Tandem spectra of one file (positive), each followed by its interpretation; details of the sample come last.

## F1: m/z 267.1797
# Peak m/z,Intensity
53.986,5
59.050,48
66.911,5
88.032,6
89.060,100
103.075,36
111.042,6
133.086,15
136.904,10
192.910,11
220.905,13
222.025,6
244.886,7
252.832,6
Likely formula C12H26O6 ([M+H]+, ion C12H27O6+). Likely class: Organooxygen compounds. Observed at 204 s.
Ranked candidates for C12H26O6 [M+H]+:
  0.08 CC(O)COCCOCCOCCOCC(C)O
  0.05 CC(CO)OCCOCCOCCOC(C)CO
  0.05 OCCCOCCOCCOCCOCCCO
  0.04 CC(CO)OCC(C)OCCOCCOCCO (in silico)
  0.03 CC(O)COC(C)COCCOCCOCCO (in silico)
  0.75 none of these

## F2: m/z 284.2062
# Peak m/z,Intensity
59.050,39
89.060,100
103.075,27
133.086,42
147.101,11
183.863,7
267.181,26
Likely formula C12H26O6 ([M+NH4]+, ion C12H30NO6+). Likely class: Organooxygen compounds. Observed at 205 s.
Ranked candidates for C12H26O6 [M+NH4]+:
  0.05 CC(CO)OCC(C)OCCOCCOCCO (in silico)
  0.05 CC(O)COC(C)COCCOCCOCCO (in silico)
  0.03 COCCOCCOCCOCCOC(C)CO
  0.87 none of these

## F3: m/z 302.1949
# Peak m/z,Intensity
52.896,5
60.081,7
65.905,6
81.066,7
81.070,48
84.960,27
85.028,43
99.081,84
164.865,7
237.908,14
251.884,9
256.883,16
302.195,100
Assigned ions: 99.081 C6H11O+, 85.028 C4H5O2+, 81.070 C6H9+. Fragments are those of a acylcarnitine. Mass fits CAR 8:1;O, C15H27NO5, as [M+H]+. The places of the oxygens and of any double bond are not determined. Observed at 206 s.

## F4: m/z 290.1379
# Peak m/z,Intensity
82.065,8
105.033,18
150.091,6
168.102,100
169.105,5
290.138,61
Benzoylecgonine, C16H19NO4, [M+H]+, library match (level 2). SMILES CN1C2CCC1C(C(=O)O)C(OC(=O)c1ccccc1)C2. Compound class: Benzene and substituted derivatives. Observed at 208 s.

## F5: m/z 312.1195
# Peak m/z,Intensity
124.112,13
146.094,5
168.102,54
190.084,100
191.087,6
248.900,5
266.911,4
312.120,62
Main product ions: 190.084 C9H13NNaO2+, 168.102 C9H14NO2+, 124.112 C8H14N+. [M+Na]+ of C16H19NO4: Benzoylecgonine, CN1C2CCC1C(C(=O)O)C(OC(=O)c1ccccc1)C2. Likely class: Benzene and substituted derivatives. Observed at 209 s.
Ranked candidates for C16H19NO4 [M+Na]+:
  0.92 Benzoylecgonine, CN1C2CCC1C(C(=O)O)C(OC(=O)c1ccccc1)C2
  0.08 none of these

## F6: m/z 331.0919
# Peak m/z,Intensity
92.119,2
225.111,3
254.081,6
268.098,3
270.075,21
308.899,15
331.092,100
No annotation. Observed at 212 s.

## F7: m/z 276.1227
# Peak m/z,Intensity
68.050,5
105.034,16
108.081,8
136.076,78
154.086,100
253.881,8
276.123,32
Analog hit: Norcocaine | COC(=O)C1C2CCC(CC1OC(=O)c1ccccc1)N2 | [M+H]+ | delta -14.0157 | -CH2. Likely C15H17NO4, observed as [M+H]+. Likely change: one CH2 fewer (demethylated form or lower homolog). Observed at 213 s.

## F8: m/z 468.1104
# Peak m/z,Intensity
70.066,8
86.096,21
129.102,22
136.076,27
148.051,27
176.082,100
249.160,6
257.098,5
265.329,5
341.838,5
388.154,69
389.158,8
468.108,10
Fragments: 388.154 C19H23ClN5O2+, 176.082 C9H10N3O+, 148.051 C7H6N3O+, 136.076 C8H10NO+. Likely formula C19H22ClN5O5S ([M+H]+, ion C19H23ClN5O5S+). Likely class: Diazinanes. Observed at 214 s.
Ranked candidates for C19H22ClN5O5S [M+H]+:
  0.13 O=c1n(CCCN2CCN(c3ccc(OS(=O)(=O)O)c(Cl)c3)CC2)nc2ccccn12 (in silico)
  0.08 O=c1n(CCCN2CCN(c3ccc(Cl)c(OS(=O)(=O)O)c3)CC2)nc2ccccn12 (in silico)
  0.79 none of these

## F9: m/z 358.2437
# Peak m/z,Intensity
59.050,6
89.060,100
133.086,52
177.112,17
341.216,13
Fragment formulas: 133.086 C6H13O3+, 89.060 C4H9O2+. Likely formula C15H32O8 ([M+NH4]+, ion C15H36NO8+). Likely class: Organooxygen compounds. Observed at 215 s.
Ranked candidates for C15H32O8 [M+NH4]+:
  0.30 COCCOCCOCCOCCOCCOCCOCCO
  0.19 OCCCOCCOCCOCCOCCOCCOCCO
  0.17 CC(O)COCCOCCOCCOCCOCCOCCO
  0.03 CC(CO)OCCOCCOCCOCCOCCOCCO (in silico)
  0.31 none of these

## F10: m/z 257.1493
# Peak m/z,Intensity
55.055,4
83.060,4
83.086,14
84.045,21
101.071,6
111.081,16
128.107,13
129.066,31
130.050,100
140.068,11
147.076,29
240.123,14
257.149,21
Likely formula C12H20N2O4 ([M+H]+, ion C12H21N2O4+). Likely class: Carboxylic acids and derivatives. Observed at 219 s.
Ranked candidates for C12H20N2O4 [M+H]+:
  0.17 N(2)-[(2E)-3-methylhex-2-enoyl]-glutamine, CCCC(C)=CC(=O)NC(CCC(N)=O)C(=O)O
  0.06 5-amino-2-(hept-2-enoylamino)-5-oxopentanoic acid, CCCCC=CC(=O)NC(CCC(N)=O)C(=O)O (in silico)
  0.77 none of these

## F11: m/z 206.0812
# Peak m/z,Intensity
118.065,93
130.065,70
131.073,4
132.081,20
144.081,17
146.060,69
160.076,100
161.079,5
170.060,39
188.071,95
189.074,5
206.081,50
Indolelactic acid, C11H11NO3, [M+H]+, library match (level 2). SMILES O=C(O)C(O)Cc1c[nH]c2ccccc12. Belongs to Organoheterocyclic compounds > Indoles and derivatives. Observed at 226 s.

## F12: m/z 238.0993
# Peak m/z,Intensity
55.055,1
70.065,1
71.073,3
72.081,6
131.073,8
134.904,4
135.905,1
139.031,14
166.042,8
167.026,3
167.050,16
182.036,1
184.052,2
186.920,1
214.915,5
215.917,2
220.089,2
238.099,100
Fragments: 220.089 C13H15ClN+, 184.052 C9H11ClNO+, 167.026 C9H8ClO+, 166.042 C9H9ClN+, 139.031 C8H8Cl+, 72.081 C4H10N+. Ion formula C13H17ClNO+; adduct and structure open. Likely class: Oxazinanes. Observed at 228 s.

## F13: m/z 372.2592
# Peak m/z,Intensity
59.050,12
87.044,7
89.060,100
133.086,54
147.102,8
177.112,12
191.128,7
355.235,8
Likely formula C16H34O8 ([M+NH4]+, ion C16H38NO8+). Likely class: Organooxygen compounds. Observed at 230 s.
Ranked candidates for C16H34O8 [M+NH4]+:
  0.08 COCCOCCOCCOCCOCCOCCOCCOC
  0.06 CC(O)COC(C)COCCOCCOCCOCCOCCO (in silico)
  0.04 OCCCOCCOCCOCCOCCOCCOCCCO
  0.82 none of these

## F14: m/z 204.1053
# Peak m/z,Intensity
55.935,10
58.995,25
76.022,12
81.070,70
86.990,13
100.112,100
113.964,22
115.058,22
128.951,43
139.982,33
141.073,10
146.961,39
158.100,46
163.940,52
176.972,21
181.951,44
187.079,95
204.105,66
Peaks explained: 187.079 C9H15O2S+, 100.112 C6H14N+, 81.070 C6H9+. Likely formula C9H17NO2S ([M+H]+, ion C9H18NO2S+). Likely class: Carboxylic acids and derivatives. Observed at 230 s.
Ranked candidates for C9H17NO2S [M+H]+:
  0.22 2-pentyl-1,3-thiazolidine-4-carboxylic acid, CCCCCC1NC(C(=O)O)CS1
  0.22 2-pentan-2-yl-1,3-thiazolidine-4-carboxylic acid, CCCC(C)C1NC(C(=O)O)CS1
  0.03 CC(C)CCC1NC(C(=O)O)CS1 (in silico)
  0.53 none of these

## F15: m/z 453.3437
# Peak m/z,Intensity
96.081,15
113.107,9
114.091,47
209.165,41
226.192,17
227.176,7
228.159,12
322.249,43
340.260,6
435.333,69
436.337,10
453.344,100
Peaks explained: 435.333 C24H43N4O3+, 322.249 C18H32N3O2+, 114.091 C6H12NO+. Ion formula C24H45N4O4+; adduct and structure open. Likely class: Lactams. Observed at 232 s.

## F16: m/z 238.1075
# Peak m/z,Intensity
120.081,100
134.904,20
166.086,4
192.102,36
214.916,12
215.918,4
Fragments: 192.102 C11H14NO2+, 166.086 C9H12NO2+, 120.081 C8H10N+. Likely formula C12H15NO4 ([M+H]+, ion C12H16NO4+). Likely class: Carboxylic acids and derivatives. Observed at 233 s.
Ranked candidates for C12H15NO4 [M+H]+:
  0.27 N-lactoyl-phenylalanine, CC(O)C(=O)NC(Cc1ccccc1)C(=O)O
  0.73 none of these

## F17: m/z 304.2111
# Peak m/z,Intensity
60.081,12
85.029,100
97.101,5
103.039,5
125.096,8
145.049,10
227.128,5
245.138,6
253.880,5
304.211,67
Fragments are those of a acylcarnitine. Mass fits CAR 8:0;O, C15H29NO5, as [M+H]+. Observed at 238 s.

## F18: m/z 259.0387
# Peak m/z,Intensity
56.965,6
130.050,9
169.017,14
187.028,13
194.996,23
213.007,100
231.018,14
No confident match or formula. Observed at 238 s.

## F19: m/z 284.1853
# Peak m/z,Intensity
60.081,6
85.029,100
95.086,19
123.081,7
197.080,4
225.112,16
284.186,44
Fragment formulas: 225.112 C12H17O4+, 123.081 C8H11O+, 95.086 C7H11+, 85.029 C4H5O2+. Level 3: CAR 8:2 | C15H25NO4 | [M+H]+. Observed at 238 s.

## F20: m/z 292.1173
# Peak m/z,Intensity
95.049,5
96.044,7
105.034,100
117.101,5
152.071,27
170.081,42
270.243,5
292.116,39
Fragments: 170.081 C8H12NO3+, 105.034 C7H5O+. Ion formula C15H18NO5+; adduct and structure open. Likely class: Benzene and substituted derivatives. Observed at 238 s.

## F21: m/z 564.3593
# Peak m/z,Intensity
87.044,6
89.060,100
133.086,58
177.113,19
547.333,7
[M+NH4]+ of C24H50O13. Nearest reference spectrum dodecaethylene glycol, OCCOCCOCCOCCOCCOCCOCCOCCOCCOCCOCCOCCO; the fit is partial, so an isomer is as likely. Compound class: Organic oxygen compounds / Organooxygen compounds. Observed at 240 s.

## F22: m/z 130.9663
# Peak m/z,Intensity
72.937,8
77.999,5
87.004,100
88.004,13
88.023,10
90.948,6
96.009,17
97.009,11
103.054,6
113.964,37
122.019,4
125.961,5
Unassigned. Observed at 242 s.

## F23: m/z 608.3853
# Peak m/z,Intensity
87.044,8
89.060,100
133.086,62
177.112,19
[M+NH4]+ of C26H54O14: HO-PEG13-OH, OCCOCCOCCOCCOCCOCCOCCOCCOCCOCCOCCOCCOCCO. Likely class: Organooxygen compounds. Observed at 244 s.
Ranked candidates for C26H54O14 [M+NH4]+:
  0.95 HO-PEG13-OH, OCCOCCOCCOCCOCCOCCOCCOCCOCCOCCOCCOCCOCCO
  0.05 none of these

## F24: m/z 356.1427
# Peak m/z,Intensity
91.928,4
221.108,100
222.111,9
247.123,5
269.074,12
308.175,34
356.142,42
Main product ions: 308.175 C19H22N3O+, 269.074 C15H13N2OS+, 247.123 C17H15N2+, 221.108 C15H13N2+. Likely formula C19H21N3O2S ([M+H]+, ion C19H22N3O2S+). Likely class: Benzothiazepines. Observed at 245 s.
Ranked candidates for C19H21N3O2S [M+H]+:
  0.22 O=S1c2ccccc2N=C(N2CCN(CCO)CC2)c2ccccc21 (in silico)
  0.78 none of these

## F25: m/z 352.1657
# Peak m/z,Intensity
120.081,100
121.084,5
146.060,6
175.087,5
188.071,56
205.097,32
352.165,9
Marker ions: 120.081 phenylalanine immonium. [M+H]+, C20H21N3O3, NC(Cc1ccccc1)C(=O)NC(Cc1c[nH]c2ccccc12)C(=O)O, H-phe-trp-oh [level 2]. (Organic acids and derivatives / Carboxylic acids and derivatives). Observed at 246 s.

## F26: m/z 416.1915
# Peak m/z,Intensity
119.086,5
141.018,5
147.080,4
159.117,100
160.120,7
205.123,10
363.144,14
Fragments: 363.144 C19H23O7+, 205.123 C13H17O2+, 159.117 C12H15+. Likely formula C19H26O9 ([M+NH4]+, ion C19H30NO9+). Observed at 247 s.

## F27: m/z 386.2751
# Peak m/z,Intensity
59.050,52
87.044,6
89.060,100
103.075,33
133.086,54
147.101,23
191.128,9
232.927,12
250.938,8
Assigned ions: 133.086 C6H13O3+, 89.060 C4H9O2+. Likely formula C17H36O8 ([M+NH4]+, ion C17H40NO8+). Likely class: Organooxygen compounds. Observed at 247 s.

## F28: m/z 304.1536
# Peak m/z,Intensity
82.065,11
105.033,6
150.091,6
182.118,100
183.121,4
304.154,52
Losses: C7H6O2 (benzoic acid) to 182.118. Putatively Cocaine (C17H21NO4, [M+H]+): COC(=O)C1C(OC(=O)c2ccccc2)CC2CCC1N2C. Compound class: Benzenoids / Benzene and substituted derivatives. Observed at 248 s.

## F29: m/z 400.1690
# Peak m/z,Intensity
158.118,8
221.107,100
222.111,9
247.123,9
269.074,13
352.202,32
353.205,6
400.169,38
Peaks explained: 352.202 C21H26N3O2+, 269.074 C15H13N2OS+, 247.123 C17H15N2+, 221.107 C15H13N2+, 158.118 C8H16NO2+. [M+H]+, C21H25N3O3S, C1(N2CCN(CCOCCO)CC2)=Nc2ccccc2[S+]([O-])c2ccccc21, Quetiapine Sulfoxide [level 2]. Belongs to Benzothiazepines. Observed at 250 s.

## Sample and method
Organism or sample type: Homo sapiens
Acquired on: Q Exactive
Preparation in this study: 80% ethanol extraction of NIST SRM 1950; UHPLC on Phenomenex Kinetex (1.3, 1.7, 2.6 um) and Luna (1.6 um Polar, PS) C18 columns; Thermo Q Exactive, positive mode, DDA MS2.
Method: Kinetex 1.7 um C18
Extract: 80% ethanol
Material: serum (NIST SRM 1950)
Dose: dilution factor 1
Project: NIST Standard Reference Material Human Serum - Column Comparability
Tags: GNPS, NIST, Serum, Chromatography
Repository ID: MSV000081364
